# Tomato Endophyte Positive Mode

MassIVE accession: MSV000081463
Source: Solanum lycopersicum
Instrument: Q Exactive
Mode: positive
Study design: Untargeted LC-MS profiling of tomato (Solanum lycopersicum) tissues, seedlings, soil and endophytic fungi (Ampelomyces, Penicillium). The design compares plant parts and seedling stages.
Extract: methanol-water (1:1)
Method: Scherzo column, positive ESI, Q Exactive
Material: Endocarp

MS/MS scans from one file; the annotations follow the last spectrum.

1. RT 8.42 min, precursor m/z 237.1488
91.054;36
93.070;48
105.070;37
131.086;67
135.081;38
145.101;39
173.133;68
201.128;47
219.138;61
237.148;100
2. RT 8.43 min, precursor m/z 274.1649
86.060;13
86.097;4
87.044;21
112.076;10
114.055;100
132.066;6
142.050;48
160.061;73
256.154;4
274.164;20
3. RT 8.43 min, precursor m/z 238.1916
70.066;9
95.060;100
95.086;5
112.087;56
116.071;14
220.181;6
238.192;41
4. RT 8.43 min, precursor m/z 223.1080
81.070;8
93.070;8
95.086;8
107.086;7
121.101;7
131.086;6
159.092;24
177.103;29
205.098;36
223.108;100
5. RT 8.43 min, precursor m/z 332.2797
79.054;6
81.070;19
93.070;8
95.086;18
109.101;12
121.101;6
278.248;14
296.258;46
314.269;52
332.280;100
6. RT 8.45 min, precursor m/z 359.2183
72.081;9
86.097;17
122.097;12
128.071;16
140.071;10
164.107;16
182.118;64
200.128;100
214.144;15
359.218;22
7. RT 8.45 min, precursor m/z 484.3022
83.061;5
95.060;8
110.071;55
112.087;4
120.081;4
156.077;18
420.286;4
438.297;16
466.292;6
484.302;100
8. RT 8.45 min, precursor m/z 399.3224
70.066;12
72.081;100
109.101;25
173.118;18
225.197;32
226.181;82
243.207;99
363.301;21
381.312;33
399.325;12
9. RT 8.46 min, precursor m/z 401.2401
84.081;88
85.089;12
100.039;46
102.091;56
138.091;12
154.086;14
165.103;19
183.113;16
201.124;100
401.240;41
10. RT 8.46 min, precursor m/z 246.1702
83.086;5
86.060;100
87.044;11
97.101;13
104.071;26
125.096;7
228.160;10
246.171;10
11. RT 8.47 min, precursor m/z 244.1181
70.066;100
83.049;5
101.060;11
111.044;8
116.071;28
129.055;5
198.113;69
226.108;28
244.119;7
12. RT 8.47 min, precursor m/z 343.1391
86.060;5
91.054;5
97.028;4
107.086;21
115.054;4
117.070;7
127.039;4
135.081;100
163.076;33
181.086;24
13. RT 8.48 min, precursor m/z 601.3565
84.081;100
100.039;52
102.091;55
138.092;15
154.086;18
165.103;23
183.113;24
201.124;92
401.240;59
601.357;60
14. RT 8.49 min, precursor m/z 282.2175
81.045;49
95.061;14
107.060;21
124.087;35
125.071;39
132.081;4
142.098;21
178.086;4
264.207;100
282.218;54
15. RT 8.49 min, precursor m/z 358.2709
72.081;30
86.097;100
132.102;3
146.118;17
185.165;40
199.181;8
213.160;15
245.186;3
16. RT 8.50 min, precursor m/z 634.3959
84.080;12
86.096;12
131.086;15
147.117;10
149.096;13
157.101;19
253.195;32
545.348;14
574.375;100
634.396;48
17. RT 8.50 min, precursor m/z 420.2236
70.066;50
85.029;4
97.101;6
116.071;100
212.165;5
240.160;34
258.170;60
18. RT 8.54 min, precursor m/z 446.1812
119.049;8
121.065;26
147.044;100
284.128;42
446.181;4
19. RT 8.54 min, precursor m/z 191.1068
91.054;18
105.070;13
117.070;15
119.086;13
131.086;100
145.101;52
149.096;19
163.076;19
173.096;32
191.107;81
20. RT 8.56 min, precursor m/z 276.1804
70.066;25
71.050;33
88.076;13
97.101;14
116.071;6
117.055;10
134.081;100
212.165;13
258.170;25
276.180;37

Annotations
1 (237.1488): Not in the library, but it fragments like 8-[3-oxo-2-[(E)-pent-2-enyl]cyclopenten-1-yl]octanoic acid (CCC=CCC1=C(CCCCCCCC(=O)O)CCC1=O) offset by -56.0626 = -C4H8. Formula C14H20O3, [M+H]+. The formula is firmer than the structure.
Peak formulas, by exact mass: 91.054 = C7H7+ | 93.070 = C7H9+ | 105.070 = C8H9+ | 131.086 = C10H11+ | 135.081 = C9H11O+ | 145.101 = C11H13+ (C3H8O3 lost) | 173.133 = C13H17+ (CH2O2 + H2O lost) | 201.128 = C14H17O+ (2 H2O lost) | 219.138 = C14H19O2+ (H2O lost) | 237.148 = C14H21O3+ precursor
2 (274.1649): Ion C13H24NO5+, likely [M+H]+ of C13H23NO5; structure open. Class: Carboxylic acids and derivatives. Estimated probability 0.97.
Peak formulas, by exact mass: 86.060 = C4H8NO+ | 87.044 = C4H7O2+ | 112.076 = C6H10NO+ | 114.055 = C5H8NO2+ | 132.066 = C5H10NO3+ | 142.050 = C6H8NO3+ | 160.061 = C6H10NO4+ | 256.154 = C13H22NO4+ (H2O lost) | 274.164 = C13H24NO5+ precursor
Chance of each structure for C13H23NO5 [M+H]+: 21% CCCCCC(=O)CC(NCCCC(=O)O)C(=O)O (in silico) | 79% other
3 (238.1916): The ion is C13H24N3O+. Class: Fatty Acyls. Estimated probability 1.00.
Peak formulas, by exact mass: 70.066 = C4H8N+ | 95.060 = C5H7N2+ | 95.086 = C7H11+ | 112.087 = C5H10N3+ | 220.181 = C13H22N3+ (H2O lost) | 238.192 = C13H24N3O+ precursor
4 (223.1080): Ion C11H15N2O3+, likely [M+H]+ of C11H14N2O3; structure open.
Peak formulas, by exact mass: 81.070 = C6H9+ | 93.070 = C7H9+ | 95.086 = C7H11+ | 107.086 = C8H11+ | 121.101 = C9H13+ | 131.086 = C10H11+ (CH4N2O3 lost) | 159.092 = C10H11N2+ (CH2O2 + H2O lost) | 177.103 = C10H13N2O+ (CH2O2 lost) | 205.098 = C11H13N2O2+ (H2O lost) | 223.108 = C11H15N2O3+ precursor
5 (332.2797): The ion is C18H38NO4+. Estimated probability 1.00.
Peak formulas, by exact mass: 79.054 = C6H7+ | 81.070 = C6H9+ | 93.070 = C7H9+ | 95.086 = C7H11+ | 109.101 = C8H13+ | 121.101 = C9H13+ | 278.248 = C18H32NO+ (3 H2O lost) | 296.258 = C18H34NO2+ (2 H2O lost) | 314.269 = C18H36NO3+ (H2O lost) | 332.280 = C18H38NO4+ precursor
6 (359.2183): Ion C17H31N2O6+, likely [M+H]+ of C17H30N2O6; structure open. Class: Carboxylic acids and derivatives. Estimated probability 0.92.
Peak formulas, by exact mass: 72.081 = C4H10N+ | 86.097 = C5H12N+ | 122.097 = C8H12N+ | 128.071 = C6H10NO2+ | 140.071 = C7H10NO2+ | 164.107 = C10H14NO+ | 182.118 = C10H16NO2+ | 200.128 = C10H18NO3+ | 214.144 = C11H20NO3+ | 359.218 = C17H31N2O6+ precursor
7 (484.3022): Level 3: related to the [M+H]+ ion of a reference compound, CCCCCCCCCCCC(=O)NC(Cc1c[nH]cn1)C(=O)O, with +C6H10O4 (+146.0579 Da). Likely C24H41N3O7, observed as [M+H]+. Treat the relationship as a lead only.
Peak formulas, by exact mass: 83.061 = C4H7N2+ | 95.060 = C5H7N2+ | 110.071 = C5H8N3+ | 112.087 = C5H10N3+ | 156.077 = C6H10N3O2+ | 438.297 = C23H40N3O5+ (CH2O2 lost) | 466.292 = C24H40N3O6+ (H2O lost) | 484.302 = C24H42N3O7+ precursor
8 (399.3224): Ion C22H43N2O4+, likely [M+H]+ of C22H42N2O4; structure open.
Peak formulas, by exact mass: 70.066 = C4H8N+ | 72.081 = C4H10N+ | 109.101 = C8H13+ | 173.118 = C9H17O3+ | 225.197 = C13H25N2O+ | 226.181 = C13H24NO2+ | 243.207 = C13H27N2O2+ | 363.301 = C22H39N2O2+ (2 H2O lost) | 381.312 = C22H41N2O3+ (H2O lost) | 399.325 = C22H43N2O4+ precursor
9 (401.2401): Tentative: Bisucaberin (C18H32N4O6, [M+H]+), N1(O)CCCCCNC(=O)CCC(=O)N(O)CCCCCNC(=O)CCC1=O, or a close isomer. Class: Phenylpropanoids and polyketides / Macrolactams. Possibly an in-source product of 13.
Peak formulas, by exact mass: 84.081 = C5H10N+ | 100.039 = C4H6NO2+ | 102.091 = C5H12NO+ | 138.091 = C8H12NO+ | 154.086 = C8H12NO2+ | 165.103 = C9H13N2O+ | 183.113 = C9H15N2O2+ | 201.124 = C9H17N2O3+ | 401.240 = C18H33N4O6+ precursor
10 (246.1702): Level 3: related to the [M+H]+ ion of 3-hydroxylauroyl GABA, CCCCCCCCCC(O)CC(=O)NCCCC(=O)O, with -C4H8 (-56.0626 Da). Formula C12H23NO4, [M+H]+. Reads as C4H8 fewer (shorter chain). The formula is firmer than the structure.
Peak formulas, by exact mass: 83.086 = C6H11+ | 86.060 = C4H8NO+ | 87.044 = C4H7O2+ | 97.101 = C7H13+ | 104.071 = C4H10NO2+ | 125.096 = C8H13O+ | 228.160 = C12H22NO3+ (H2O lost) | 246.171 = C12H24NO4+ precursor
11 (244.1181): Ion C11H18NO5+, likely [M+H]+ of C11H17NO5; structure open. Class: Carboxylic acids and derivatives.
Peak formulas, by exact mass: 70.066 = C4H8N+ | 83.049 = C5H7O+ | 101.060 = C5H9O2+ | 111.044 = C6H7O2+ | 116.071 = C5H10NO2+ | 129.055 = C6H9O3+ | 198.113 = C10H16NO3+ (CH2O2 lost) | 226.108 = C11H16NO4+ (H2O lost) | 244.119 = C11H18NO5+ precursor
Chance of each structure for C11H17NO5 [M+H]+: 20% O=C(O)CCCCC(=O)N1CCCC1C(=O)O (in silico) | 3% CC(CCC(=O)OC(=O)C1CCCN1)C(=O)O | 77% other
12 (343.1391): The ion is C16H23O8+.
Peak formulas, by exact mass: 91.054 = C7H7+ | 107.086 = C8H11+ | 117.070 = C9H9+ | 127.039 = C6H7O3+ | 135.081 = C9H11O+ | 163.076 = C10H11O2+ | 181.086 = C10H13O3+
13 (601.3565): Putatively deferrioxamine E (C27H48N6O9, [M+H]+): O=C1CCC(=O)N(O)CCCCCNC(=O)CCC(=O)N(O)CCCCCNC(=O)CCC(=O)N(O)CCCCCN1. (Macrolactams).
Peak formulas, by exact mass: 84.081 = C5H10N+ | 100.039 = C4H6NO2+ | 102.091 = C5H12NO+ | 138.092 = C8H12NO+ | 154.086 = C8H12NO2+ | 165.103 = C9H13N2O+ | 183.113 = C9H15N2O2+ | 201.124 = C9H17N2O3+ | 401.240 = C18H33N4O6+ | 601.357 = C27H49N6O9+ precursor
14 (282.2175): Ion C15H28N3O2+, likely [M+H]+ of C15H27N3O2; structure open.
Peak formulas, by exact mass: 81.045 = C4H5N2+ | 95.061 = C5H7N2+ | 107.060 = C6H7N2+ | 124.087 = C6H10N3+ | 125.071 = C6H9N2O+ | 142.098 = C6H12N3O+ | 264.207 = C15H26N3O+ (H2O lost) | 282.218 = C15H28N3O2+ precursor
Chance of each structure for C15H27N3O2 [M+H]+: 20% CCCCCCCCC(=O)NC(CO)Cc1cnc[nH]1 (in silico) | 80% other
15 (358.2709): Ion C18H36N3O4+, likely [M+H]+ of C18H35N3O4; structure open. Class: Polypeptides. Estimated probability 0.99.
Peak formulas, by exact mass: 72.081 = C4H10N+ | 86.097 = C5H12N+ | 146.118 = C7H16NO2+ | 185.165 = C10H21N2O+ | 199.181 = C11H23N2O+ | 213.160 = C11H21N2O2+
16 (634.3959): Ion C35H56NO9+, likely [M+H]+ of C35H55NO9; structure open. Class: Steroids and steroid derivatives.
Peak formulas, by exact mass: 84.080 = C5H10N+ | 131.086 = C10H11+ | 147.117 = C11H15+ | 149.096 = C10H13O+ | 157.101 = C12H13+ | 253.195 = C19H25+ | 545.348 = C32H49O7+ (C3H7NO2 lost) | 574.375 = C33H52NO7+ (C2H4O2 lost) | 634.396 = C35H56NO9+ precursor
Chance of each structure for C35H55NO9 [M+H]+: 15% CC(=O)OC1CC(C)CNC12OC1CC3C4CC=C5CC(OC6OC(CO)C(O)C(O)C6O)CCC5(C)C4CCC3(C)C1C2C (in silico) | 4% CC(=O)OC1CC2C(CC=C3CC(OC4OC(CO)C(O)C(O)C4O)CCC32C)C2CCC(C(C)(O)C3=NCC(C)CC3)C12C | 81% other
17 (420.2236): Ion C19H34NO9+, likely [M+H]+ of C19H33NO9; structure open. Class: Fatty Acyls.
Peak formulas, by exact mass: 70.066 = C4H8N+ | 97.101 = C7H13+ | 116.071 = C5H10NO2+ | 212.165 = C12H22NO2+ | 240.160 = C13H22NO3+ | 258.170 = C13H24NO4+
18 (446.1812): The ion is C23H28NO8+. Class: Organooxygen compounds.
Peak formulas, by exact mass: 119.049 = C8H7O+ | 121.065 = C8H9O+ | 147.044 = C9H7O2+ | 284.128 = C17H18NO3+ | 446.181 = C23H28NO8+ precursor
19 (191.1068): The ion is C12H15O2+. May be an in-source fragment. Estimated probability 1.00.
Peak formulas, by exact mass: 91.054 = C7H7+ | 105.070 = C8H9+ (C4H6O2 lost) | 117.070 = C9H9+ (C3H6O2 lost) | 119.086 = C9H11+ (C3H4O2 lost) | 131.086 = C10H11+ (C2H4O2 lost) | 145.101 = C11H13+ (CH2O2 lost) | 149.096 = C10H13O+ (C2H2O lost) | 163.076 = C10H11O2+ (C2H4 lost) | 173.096 = C12H13O+ (H2O lost) | 191.107 = C12H15O2+ precursor
20 (276.1804): Ion C13H26NO5+, likely [M+H]+ of C13H25NO5; structure open.
Peak formulas, by exact mass: 70.066 = C4H8N+ | 71.050 = C4H7O+ | 88.076 = C4H10NO+ | 97.101 = C7H13+ | 116.071 = C5H10NO2+ | 117.055 = C5H9O3+ | 134.081 = C5H12NO3+ | 212.165 = C12H22NO2+ (CH2O2 + H2O lost) | 258.170 = C13H24NO4+ (H2O lost) | 276.180 = C13H26NO5+ precursor
